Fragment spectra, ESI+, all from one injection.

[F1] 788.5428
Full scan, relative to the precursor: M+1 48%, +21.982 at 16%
strong (>30%): 67.055 [C5H7+] 81.071 [C6H9+] 95.086 [C7H11+] 184.073 603.534 [C39H71O4+] 604.538
medium (5-30%): 55.055 [C4H7+] 57.071 [C4H9+] 69.071 [C5H9+] 71.086 [C5H11+] 79.055 [C6H7+] 83.086 [C6H11+] 85.102 [C6H13+] 88.040 [C3H6NO2+] 93.070 [C7H9+] 97.102 [C7H13+] 107.086 [C8H11+] 109.102 [C8H13+] 111.117 [C8H15+] 121.101 [C9H13+] 123.117 [C9H15+] 135.117 [C10H15+] 137.133 [C10H17+] 149.133 [C11H17+] 265.252 341.305 350.268 605.542
Assignment: [M+H]+ of PS 36:2, C42H78NO10P (rule-based lipid annotation). Only the total of carbons and double bonds is known. tR 552 s. CE 30.

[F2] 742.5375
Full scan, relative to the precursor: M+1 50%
strong (>30%): 184.073 [C5H15NO4P+]
medium (5-30%): 86.097 [C5H12N+] 185.077
weak (<5%): 95.086 125.000 [C2H6O4P+]
Assignment: Ion formula C41H77NO8P+; adduct and structure open. Class: Glycerophospholipids. tR 552 s. CE 30.

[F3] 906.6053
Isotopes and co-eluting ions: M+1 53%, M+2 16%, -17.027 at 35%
strong (>30%): 95.086 [C7H11+] 341.305 [C21H41O3+] 629.550 [C41H73O4+] 630.553
medium (5-30%): 67.055 [C5H7+] 69.071 [C5H9+] 71.086 [C5H11+] 79.055 [C6H7+] 81.071 [C6H9+] 83.086 [C6H11+] 85.102 [C6H13+] 91.055 [C7H7+] 93.070 [C7H9+] 97.065 [C6H9O+] 97.102 [C7H13+] 107.086 [C8H11+] 109.102 [C8H13+] 111.117 [C8H15+] 119.086 [C9H11+] 121.101 [C9H13+] 123.117 [C9H15+] 131.086 [C10H11+] 135.117 [C10H15+] 205.195 [C15H25+] 267.268 271.241 342.308 631.556
Assignment: phosphatidylinositol; PI 38:3; C47H85O13P; [M+NH4]+. tR 555 s. CE 30.

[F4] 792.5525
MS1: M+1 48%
strong (>30%): 184.073 [C5H15NO4P+]
medium (5-30%): 81.071 [C6H9+] 86.097 [C5H12N+] 95.086 [C7H11+] 185.077 604.539 605.541
weak (<5%): 57.071 67.055 69.071 71.086 83.086 97.102 109.101 [C8H13+] 123.118 125.000
Assignment: Ion formula C45H79NO8P+; adduct and structure open. Class: Glycerophospholipids. tR 554 s. CE 30.

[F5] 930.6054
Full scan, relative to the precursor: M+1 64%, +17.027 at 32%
strong (>30%): 286.990 653.550 654.555
medium (5-30%): 67.055 [C5H7+] 71.086 [C5H11+] 79.055 [C6H7+] 81.071 [C6H9+] 83.086 [C6H11+] 85.102 [C6H13+] 91.055 [C7H7+] 93.071 [C7H9+] 95.086 [C7H11+] 97.102 [C7H13+] 105.071 [C8H9+] 107.086 [C8H11+] 109.101 [C8H13+] 119.086 [C9H11+] 131.086 [C10H11+] 146.907 184.074 203.180 [C15H23+] 267.266 298.989 341.306 [C21H41O3+] 345.211 427.352 525.082 655.560
Assignment: PI 40:5, C49H85O13P, [M+NH4]+; phosphatidylinositol by its class-specific fragments. tR 549 s. CE 30.

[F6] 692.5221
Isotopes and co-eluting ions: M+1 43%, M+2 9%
strong (>30%): 184.073 [C5H15NO4P+]
medium (5-30%): 86.097 [C5H12N+] 185.077
weak (<5%): 125.000
Assignment: phosphatidylcholine; PC 29:0; C37H74NO8P; [M+H]+. Only the total of carbons and double bonds is known. tR 554 s. CE 30.

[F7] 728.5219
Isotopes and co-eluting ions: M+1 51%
strong (>30%): 184.073 [C5H15NO4P+]
medium (5-30%): 86.097 [C5H12N+] 146.981 185.077
weak (<5%): 125.000
Assignment: C40H75NO8P+; most likely C40H74NO8P as [M+H]+. No structure assigned. Class: Glycerophospholipids. tR 549 s. CE 30.

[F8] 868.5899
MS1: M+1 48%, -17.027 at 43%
strong (>30%): 92.078 95.086 [C7H11+] 97.102 [C7H13+] 184.073 591.534 [C38H71O4+] 592.539
medium (5-30%): 65.945 67.055 [C5H7+] 69.071 [C5H9+] 71.086 [C5H11+] 81.071 [C6H9+] 83.086 [C6H11+] 85.102 [C6H13+] 86.097 93.070 [C7H9+] 109.102 [C8H13+] 121.101 [C9H13+] 135.116 [C10H15+] 288.162 320.209 [C15H30NO6+] 589.313
Assignment: PI 35:1, C44H83O13P, [M+NH4]+; phosphatidylinositol by its class-specific fragments. tR 548 s. CE 30.

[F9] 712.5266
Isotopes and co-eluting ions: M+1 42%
strong (>30%): 184.073 [C5H15NO4P+]
medium (5-30%): 86.097 [C5H12N+] 185.077
Assignment: Lipid: PC O-32:4 (C40H74NO7P, [M+H]+). tR 549 s. CE 30.

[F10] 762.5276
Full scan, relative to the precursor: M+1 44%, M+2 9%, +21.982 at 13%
strong (>30%): 184.073 577.519 [C37H69O4+]
medium (5-30%): 57.071 [C4H9+] 67.055 [C5H7+] 69.071 [C5H9+] 71.086 [C5H11+] 81.071 [C6H9+] 83.086 [C6H11+] 85.102 [C6H13+] 86.097 95.086 [C7H11+] 97.102 [C7H13+] 109.102 [C8H13+] 121.101 [C9H13+] 135.117 [C10H15+] 341.306 [C21H41O3+] 578.523
weak (<5%): 55.055 79.055 93.070 [C7H9+] 107.086 111.117 [C8H15+] 123.117 [C9H15+] 137.133 185.077 237.221 579.524
Assignment: Level 3: PS 34:1 | C40H76NO10P | [M+H]+. Only the total of carbons and double bonds is known. tR 554 s. CE 30.

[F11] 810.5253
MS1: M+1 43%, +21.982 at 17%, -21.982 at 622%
strong (>30%): 184.073 207.998 [C3H8NNaO6P+]
medium (5-30%): 57.071 [C4H9+] 67.055 [C5H7+] 71.086 [C5H11+] 81.071 [C6H9+] 86.097 [C5H12N+] 95.086 [C7H11+] 109.102 [C8H13+] 120.966 185.077 341.305 [C21H41O3+] 627.534 [C39H72NaO4+]
weak (<5%): 69.071 [C5H9+] 79.055 83.086 [C6H11+] 85.102 [C6H13+] 91.055 [C7H7+] 93.070 [C7H9+] 97.102 110.022 [C3H5NNaO2+] 119.086 [C9H11+] 121.102 603.537 625.515
Assignment: Ion formula C42H78NNaO10P+; adduct and structure open. Class: Glycerophospholipids. This ion alone may not settle the call. tR 552 s. CE 30.

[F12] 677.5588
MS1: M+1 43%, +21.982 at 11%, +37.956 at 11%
strong (>30%): 184.073 [C5H15NO4P+]
medium (5-30%): 86.097 [C5H12N+] 185.077
Assignment: sphingomyelin; SM 32:0;O2; C37H77N2O6P; [M+H]+. tR 552 s. CE 30.

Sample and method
Organism or sample type: Homo sapiens
Instrument: Thermo Q Exactive Orbitrap
Study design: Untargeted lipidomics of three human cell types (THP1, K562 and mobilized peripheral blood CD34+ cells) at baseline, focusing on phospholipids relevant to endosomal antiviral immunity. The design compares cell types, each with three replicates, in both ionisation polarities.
Material: cultured cells
Strain: THP1
Genotype: IFITM3 overexpression
This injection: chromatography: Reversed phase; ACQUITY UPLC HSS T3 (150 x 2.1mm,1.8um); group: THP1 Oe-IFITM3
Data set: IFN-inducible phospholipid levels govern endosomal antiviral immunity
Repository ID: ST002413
